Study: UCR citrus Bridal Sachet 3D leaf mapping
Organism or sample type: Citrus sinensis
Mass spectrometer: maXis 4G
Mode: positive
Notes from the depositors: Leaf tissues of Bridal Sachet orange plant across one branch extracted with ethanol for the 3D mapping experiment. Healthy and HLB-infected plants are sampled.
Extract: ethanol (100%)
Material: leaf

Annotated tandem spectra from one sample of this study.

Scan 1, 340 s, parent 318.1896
163.074;999 [C10H11O2+] 241.142;722 [C13H21O4+ (loss of C2H7NO2)] 181.122;679 [C11H17O2+] 269.139;667 [C14H21O5+ (loss of CH7NO)] 135.076;482 209.118;398 [C12H17O3+] 107.085;380 [C8H11+] 195.098;360 227.128;180 [C12H19O4+ (loss of C3H9NO2)] 164.076;145
Annotation: Ion C15H28NO6+, likely [M+NH4]+ of C15H24O6; structure open.

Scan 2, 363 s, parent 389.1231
389.125;999 [C20H21O8+ precursor] 359.076;205 [C18H15O8+ (loss of C2H6)] 341.069;79 374.106;34 356.086;31 387.329;29 360.073;29 227.056;17 [C10H11O6+] 158.966;14 197.004;14
Annotation: Ion C20H21O8+, likely [M+H]+ of C20H20O8; structure open. Class: Flavonoids.

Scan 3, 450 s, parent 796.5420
796.542;999 [C40H78NO14+ precursor] 233.189;156 [C16H25O+] 779.517;120 [C40H75O14+ (loss of NH3)] 89.056;102 133.083;102 277.215;80 [C18H29O2+] 780.515;71 [C39H74NO14+ (loss of CH4)] 147.079;41 [C10H11O+] 177.111;38 234.193;31
Annotation: The ion is C40H78NO14+.

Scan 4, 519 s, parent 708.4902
708.490;999 [C36H70NO12+ precursor] 277.216;193 [C18H29O2+] 691.464;167 [C36H67O12+ (loss of NH3)] 233.188;163 [C16H25O+] 692.472;62 133.080;58 321.237;52 89.055;52 353.214;50 [C16H33O8+] 165.090;42 [C10H13O2+]
Annotation: Ion C36H70NO12+, likely [M+NH4]+ of C36H66O12; structure open.
Possible structures for C36H66O12 [M+NH4]+ (probability): Octoxynol-11, CC(C)(C)CC(C)(C)c1ccc(OCCOCCOCCOCCOCCOCCOCCOCCOCCOCCOCCO)cc1 (51%); CCCCCCCCc1ccc(OCCOCCOCCOCCOCCOCCOCCOCCOCCOCCOCCO)cc1 (11%); none of these (38%)

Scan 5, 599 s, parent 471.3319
359.204;999 [C18H31O7+] 471.328;386 [C26H47O7+ precursor] 121.061;287 177.106;175 360.212;175 278.223;167 133.085;163 411.232;147 233.190;139 [C16H25O+] 186.087;135
Annotation: The ion is C26H47O7+. Another ion of the same compound would help confirm this.

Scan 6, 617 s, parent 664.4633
664.464;999 [C34H66NO11+ precursor] 647.435;142 [C34H63O11+ (loss of NH3)] 277.215;140 [C18H29O2+] 233.190;125 [C16H25O+] 89.055;111 648.432;83 [C33H62NO11+ (loss of CH4)] 133.083;61 121.061;46 177.110;43 165.088;35
Annotation: The ion is C34H66NO11+. Class: Benzene and substituted derivatives.

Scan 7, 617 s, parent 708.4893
708.490;999 [C36H70NO12+ precursor] 691.467;164 [C36H67O12+ (loss of NH3)] 233.191;116 [C16H25O+] 277.215;85 [C18H29O2+] 89.056;71 133.081;54 692.472;47 121.060;44 278.222;37 234.190;36
Annotation: Ion C36H70NO12+, likely [M+NH4]+ of C36H66O12; structure open.
Possible structures for C36H66O12 [M+NH4]+ (probability): Octoxynol-11, CC(C)(C)CC(C)(C)c1ccc(OCCOCCOCCOCCOCCOCCOCCOCCOCCOCCOCCO)cc1 (51%); CCCCCCCCc1ccc(OCCOCCOCCOCCOCCOCCOCCOCCOCCOCCOCCO)cc1 (11%); none of these (38%)

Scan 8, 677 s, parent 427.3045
315.177;999 [C16H27O6+] 427.305;377 [C24H43O6+ precursor] 121.063;331 233.189;190 [C16H25O+] 165.088;155 185.890;133 321.243;115 [C20H33O3+] 329.796;115 243.869;108 193.125;93
Annotation: The ion is C24H43O6+. Another ion of the same compound would help confirm this.

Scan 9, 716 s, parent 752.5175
752.515;999 [C38H74NO13+ precursor] 233.188;124 [C16H25O+] 735.490;105 [C38H71O13+ (loss of NH3)] 277.215;95 [C18H29O2+] 133.082;67 736.497;56 89.056;33 177.110;32 737.490;31 121.061;28
Annotation: The ion is C38H74NO13+.

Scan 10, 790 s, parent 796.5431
796.541;999 [C40H78NO14+ precursor] 779.519;134 [C40H75O14+ (loss of NH3)] 277.217;132 [C18H29O2+] 625.401;96 233.191;89 [C16H25O+] 89.056;78 780.529;77 626.393;72 147.080;71 [C10H11O+] 133.083;67
Annotation: The ion is C40H78NO14+.
